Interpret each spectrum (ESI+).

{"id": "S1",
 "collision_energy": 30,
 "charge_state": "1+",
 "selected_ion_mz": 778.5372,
 "msms": [[184.073,1.00,"C5H15NO4P+"]]}
Likely formula C44H76NO8P ([M+H]+, ion C44H77NO8P+). Likely class: Glycerophospholipids. (p = 0.97). tR 7.7 min.

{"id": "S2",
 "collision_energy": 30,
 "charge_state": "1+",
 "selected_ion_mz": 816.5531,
 "msms": [[86.096,0.04,"C5H12N+"],[184.073,1.00,"C5H15NO4P+"]]}
Tentative composition C47H79NO8P+. tR 7.7 min.

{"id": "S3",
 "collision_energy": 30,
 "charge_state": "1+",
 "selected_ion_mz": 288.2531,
 "msms": [[88.076,0.42,"C4H10NO+"],[106.086,1.00,"C4H12NO2+"],[113.060,0.18,"C6H9O2+"],[227.200,0.19,"C14H27O2+ (loss of C2H7NO)"],[288.253,0.22,"precursor"]]}
[M+H]+ of C16H33NO3: Lauryl diethanolamide, CCCCCCCCCCCC(=O)N(CCO)CCO, or an isomer much like it. (p = 0.99). tR 7.7 min.
Candidates for C16H33NO3 [M+H]+, with the chance of each: Lauryl diethanolamide, CCCCCCCCCCCC(=O)N(CCO)CCO, p=0.16; not listed, p=0.84

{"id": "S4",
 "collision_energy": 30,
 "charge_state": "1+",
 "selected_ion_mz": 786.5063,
 "msms": [[91.054,0.22,"C7H7+"],[93.070,0.18,"C7H9+"],[95.086,0.21,"C7H11+"],[105.070,0.17,"C8H9+"],[107.086,0.14,"C8H11+"],[116.940,0.08],[117.070,0.18,"C9H9+"],[119.085,0.21,"C9H11+"],[121.101,0.15,"C9H13+"],[131.085,0.29,"C10H11+"],[133.101,0.20,"C10H13+"],[145.101,0.11,"C11H13+"],[159.117,0.12,"C12H15+"],[184.073,0.80,"C5H15NO4P+"],[184.886,0.09],[313.274,0.16],[361.274,0.50,"C23H37O3+"],[597.483,0.15],[645.488,1.00,"C43H65O4+"],[646.494,0.12]]}
Ion formula C45H73NO8P+; adduct and structure open. Likely class: Glycerophospholipids. (p = 1.00). tR 7.7 min.

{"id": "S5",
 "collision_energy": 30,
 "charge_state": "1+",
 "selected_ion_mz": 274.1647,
 "msms": [[113.059,0.66,"C6H9O2+"],[169.123,0.61],[193.123,0.53],[211.135,0.62],[221.117,1.00,"C13H17O3+ (loss of 2 H2O + NH3)"],[239.128,0.90,"C13H19O4+ (loss of H2O + NH3)"]]}
Likely formula C13H20O5 ([M+NH4]+, ion C13H24NO5+). (p = 0.97). tR 7.7 min.

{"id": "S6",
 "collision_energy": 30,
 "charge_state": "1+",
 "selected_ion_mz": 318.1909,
 "msms": [[97.065,0.62,"C6H9O+"],[99.044,1.00,"C5H7O2+"],[101.059,0.31,"C5H9O2+"],[103.857,0.27],[137.023,0.29,"C7H5O3+"],[157.086,0.37,"C8H13O3+"]]}
Tentative composition C15H28NO6+. (p = 0.89). tR 7.8 min.

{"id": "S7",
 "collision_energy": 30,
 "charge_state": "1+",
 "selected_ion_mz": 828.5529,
 "msms": [[184.073,1.00,"C5H15NO4P+"]]}
Likely formula C48H78NO8P ([M+H]+, ion C48H79NO8P+). (p = 0.99). tR 7.8 min.

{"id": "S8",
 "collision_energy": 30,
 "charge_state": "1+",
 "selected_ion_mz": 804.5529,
 "msms": [[184.073,1.00,"C5H15NO4P+"]]}
Lipid PC 38:7 (C46H78NO8P, [M+H]+); chains and positions are not fixed. (p = 1.00). tR 7.8 min.

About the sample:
Organism or sample type: Caenorhabditis elegans
Mass spectrometer: Thermo Orbitrap ID-X Tribrid
Method: positive mode lipidomics, C18
Time: day 1 adult
Material: whole worms (day 1 adults)
Medium: NGM plates with OP50, 51 mM NaCl
Genotype: osm-8(dr170) mutant
Sample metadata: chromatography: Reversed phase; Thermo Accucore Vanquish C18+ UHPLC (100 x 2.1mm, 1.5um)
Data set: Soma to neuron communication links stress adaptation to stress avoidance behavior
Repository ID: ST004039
